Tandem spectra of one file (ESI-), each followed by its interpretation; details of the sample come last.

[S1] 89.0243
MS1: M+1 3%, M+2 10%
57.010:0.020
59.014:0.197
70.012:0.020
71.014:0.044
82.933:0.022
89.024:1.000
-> Composition C3H5O3-; not identified further. Possibly formed in the source. Retention 6.9 min. CE 35.
Peak formulas, by exact mass: 89.024 C3H5O3- precursor | 71.014 C3H3O2- (H2O lost) | 59.014 C2H3O2- (CH2O lost)

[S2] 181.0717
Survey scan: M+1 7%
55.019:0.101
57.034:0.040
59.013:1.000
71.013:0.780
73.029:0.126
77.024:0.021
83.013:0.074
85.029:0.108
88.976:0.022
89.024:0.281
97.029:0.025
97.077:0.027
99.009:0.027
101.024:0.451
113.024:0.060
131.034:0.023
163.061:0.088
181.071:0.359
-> Level 3: C6H14O6 | [M-H]- | Mannitol or isomer | OC(CO)C(O)C(O)C(O)CO. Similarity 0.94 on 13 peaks. Retention 6.9 min. CE 35.
Peak formulas, by exact mass: 181.071 C6H13O6- precursor | 163.061 C6H11O5- (H2O lost) | 131.034 C5H7O4- (CH6O2 lost) | 113.024 C5H5O3- (CH8O3 lost) | 101.024 C4H5O3- (C2H8O3 lost) | 97.029 C5H5O2- (CH8O4 lost) | 89.024 C3H5O3- (C3H8O3 lost) | 85.029 C4H5O2- (C2H8O4 lost) | 83.013 C4H3O2- (C2H10O4 lost) | 73.029 C3H5O2- | 71.013 C3H3O2- | 59.013 C2H3O2- | 57.034 C3H5O- | 55.019 C3H3O-

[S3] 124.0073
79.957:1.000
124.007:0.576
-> Taurine, NCCS(=O)(=O)O; C2H7NO3S, [M-H]-. No standard was run. Retention 7.0 min. CE 35.
Structure candidates for C2H7NO3S [M-H]-, most likely first: Taurine, NCCS(=O)(=O)O: 97% | not listed: 3%

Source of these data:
Organism or sample type: Homo sapiens
Acquired on: Thermo Orbitrap Fusion Lumos Tribrid
Material: pre-infusion CD19 CAR-T cells
Method: HILIC negative mode
Clinical group: leukemia
Run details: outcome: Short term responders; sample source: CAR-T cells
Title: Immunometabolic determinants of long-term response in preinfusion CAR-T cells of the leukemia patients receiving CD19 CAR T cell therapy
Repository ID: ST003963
